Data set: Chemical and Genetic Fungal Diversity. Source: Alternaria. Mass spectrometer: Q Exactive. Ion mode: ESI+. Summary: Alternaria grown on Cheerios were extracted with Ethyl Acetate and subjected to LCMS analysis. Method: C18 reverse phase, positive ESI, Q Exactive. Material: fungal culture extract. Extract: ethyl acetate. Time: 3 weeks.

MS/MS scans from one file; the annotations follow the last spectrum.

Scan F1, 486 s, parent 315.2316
57.0702 914 "C4H9+"; 69.0700 3877 "C5H9+"; 81.0700 733 "C6H9+"; 83.0856 1185 "C6H11+"; 93.0700 1032 "C7H9+"
95.0856 843 "C7H11+"; 107.0856 989 "C8H11+"; 109.1013 380 "C8H13+"; 121.1013 1085; 135.1170 383 "C10H15+"
145.1012 488 "C11H13+"; 147.1170 561 "C11H15+"; 149.0599 402 "C9H9O2+"; 149.1326 1969 "C11H17+"; 191.1068 531 "C12H15O2+"
199.1484 412 "C15H19+"; 203.1275 497; 315.2319 10000 "C21H31O2+ precursor"
Scan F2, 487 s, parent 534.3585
97.1013 1448 "C7H13+"; 107.0493 10000 "C7H7O+"; 109.1013 1685 "C8H13+"; 119.0857 1116 "C9H11+"; 133.0649 1370 "C9H9O+"
157.1014 1152 "C12H13+"; 161.1326 1215 "C12H17+"; 168.1021 5957 "C9H14NO2+"; 173.1326 1070 "C13H17+"; 187.1484 1372 "C14H19+"
201.1642 1006 "C15H21+"; 213.1640 2649 "C16H21+"; 227.1795 1697 "C17H23+"; 283.2423 6606 "C21H31+"; 307.2422 2374 "C23H31+"
367.2632 1219 "C25H35O2+"; 516.3476 1825 "C34H46NO3+"; 534.3555 1245 "C34H48NO4+ precursor"
Scan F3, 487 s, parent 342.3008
62.0603 837 "C2H8NO+"; 81.0700 1375 "C6H9+"; 86.0602 322; 87.0442 469 "C4H7O2+"; 95.0856 530 "C7H11+"
104.0708 581 "C4H10NO2+"; 107.0856 352; 109.1014 650 "C8H13+"; 121.1013 550; 133.1014 410 "C10H13+"
147.1171 758 "C11H15+"; 177.1642 363; 178.1673 349; 282.2794 10000 "C18H36NO+"; 283.2840 1205
296.2456 729; 300.2901 676 "C18H38NO2+"; 324.2407 443
Scan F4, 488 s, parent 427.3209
57.0703 2136 "C4H9+"; 69.0701 10000 "C5H9+"; 81.0700 1459 "C6H9+"; 83.0856 3157 "C6H11+"; 95.0857 1204 "C7H11+"
107.0857 972 "C8H11+"; 109.1013 1037 "C8H13+"; 123.1170 975 "C9H15+"; 125.1327 1951 "C9H17+"; 133.1014 837 "C10H13+"
161.1326 1078 "C12H17+"; 173.0964 818 "C12H13O+"; 191.1068 1494 "C12H15O2+"; 227.1434 1481 "C16H19O+"; 285.1851 3899 "C19H25O2+"
326.2695 977; 409.3110 3635 "C28H41O2+"; 427.3234 2213 "C28H43O3+ precursor"
Scan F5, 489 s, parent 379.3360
57.0702 1952 "C4H9+"; 69.0700 10000 "C5H9+"; 81.0700 1066 "C6H9+"; 83.0856 2939 "C6H11+"; 95.0856 963 "C7H11+"
107.0856 717 "C8H11+"; 109.1013 652 "C8H13+"; 121.1013 541; 123.1169 559 "C9H15+"; 125.1326 1637 "C9H17+"
133.1013 626 "C10H13+"; 145.1013 1722 "C11H13+"; 147.1169 698 "C11H15+"; 159.1170 1716 "C12H15+"; 199.1484 576 "C15H19+"
253.1953 952 "C19H25+"; 309.2579 609 "C23H33+"; 379.3360 2617 "C28H43+ precursor"
Scan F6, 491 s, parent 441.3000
57.0702 2076 "C4H9+"; 69.0701 10000 "C5H9+"; 71.0493 1998 "C4H7O+"; 81.0700 2196 "C6H9+"; 83.0856 3643 "C6H11+"
85.0649 1700 "C5H9O+"; 95.0856 1938 "C7H11+"; 107.0856 1917 "C8H11+"; 125.1326 2056 "C9H17+"; 137.0599 3208 "C8H9O2+"
140.1197 1849; 149.0962 2988 "C10H13O+"; 151.1118 2932 "C10H15O+"; 229.1225 1796 "C15H17O2+"; 230.1303 5669 "C15H18O2+•"
231.1377 3157 "C15H19O2+"; 315.2322 2494 "C21H31O2+"; 441.2991 2076 "C28H41O4+ precursor"
Scan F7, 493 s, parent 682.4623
100.1121 4749 "C6H14N+"; 200.1647 2090 "C11H22NO2+"; 210.1490 10000 "C12H20NO2+"; 211.1523 629; 228.1595 4644 "C12H22NO3+"
229.1628 299; 328.2118 1317 "C17H30NO5+"; 455.3114 375 "C24H43N2O6+"; 466.1348 203; 467.1367 205
555.3636 631 "C29H51N2O8+"; 611.2673 372
Scan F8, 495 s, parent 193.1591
69.0700 1052 "C5H9+"; 71.0493 662 "C4H7O+"; 85.0648 672 "C5H9O+"; 93.0700 1177 "C7H9+"; 95.0492 1024 "C6H7O+"
95.0856 1003 "C7H11+"; 97.1013 673 "C7H13+"; 107.0856 1588 "C8H11+"; 109.0649 4126 "C7H9O+"; 109.1013 942 "C8H13+"
119.0857 1420 "C9H11+"; 123.1169 1456 "C9H15+"; 133.1013 1350 "C10H13+"; 135.1169 2683 "C10H15+"; 137.0962 1205 "C9H13O+"
149.1326 937 "C11H17+"; 175.1483 3940 "C13H19+"; 193.1589 10000 "C13H21O+ precursor"

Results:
F1 (315.2316): The ion is C21H31O2+.
F2 (534.3585): Formula only (level 4): ion C34H48NO4+; adduct uncertain.
F3 (342.3008): Likely formula C20H39NO3 ([M+H]+, ion C20H40NO3+). Estimated probability 0.94.
Possible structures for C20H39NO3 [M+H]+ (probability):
2-(hexadecanoylamino)ethyl acetate, CCCCCCCCCCCCCCCC(=O)NCCOC(C)=O, p=25%
none of these, p=75%
F4 (427.3209): The ion is C28H43O3+. Class: Steroids and steroid derivatives. Estimated probability 1.00.
F5 (379.3360): The ion is C28H43+. Class: Steroids and steroid derivatives. Estimated probability 1.00.
Possible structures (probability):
Ergosterol, CC(C)C(C)C=CC(C)C1CCC2C3=CC=C4CC(O)CCC4(C)C3CCC21C as [M+H-H2O]+, p=26%
CC(C)C(C)C=CC(C)C1CCC2C3C(O)C=C4CC(O)CCC4(C)C3CCC12C as [M+H-2H2O]+, p=8%
CC1=C(C=CC2=CCCC3(C)C2CCC3C(C)C=CC(C)C(C)C)CC(O)CC1 as [M+H-H2O]+, p=4%
ergosta-7,22-diene-3beta,6beta-diol, CC(C)C(C)C=CC(C)C1CCC2C3=CC(O)C4CC(O)CCC4(C)C3CCC21C as [M+H-2H2O]+, p=3%
none of these, p=59%
F6 (441.3000): The ion is C28H41O4+. Estimated probability 1.00.
F7 (682.4623): Neutral formula C36H63N3O9 ([M+H]+); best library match Enniatin A, SMILES CCC(C)C1C(=O)OC(C(C)C)C(=O)N(C)C(C(C)CC)C(=O)OC(C(C)C)C(=O)N(C)C(C(C)CC)C(=O)OC(C(C)C)C(=O)N1C. Stereochemistry is not determined. Belongs to Peptidomimetics.
F8 (193.1591): The ion is C13H21O+. Estimated probability 1.00.
Possible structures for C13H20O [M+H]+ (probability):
Ionone, CC(=O)C=CC1C(C)=CCCC1(C)C, p=39%
pseudoionone, CC(=O)C=CC=C(C)CCC=C(C)C, p=10%
7-methyl-4-propan-2-yl-1,3,3a,4,5,7a-hexahydroinden-2-one, CC1=CCC(C(C)C)C2CC(=O)CC12, p=4%
none of these, p=47%
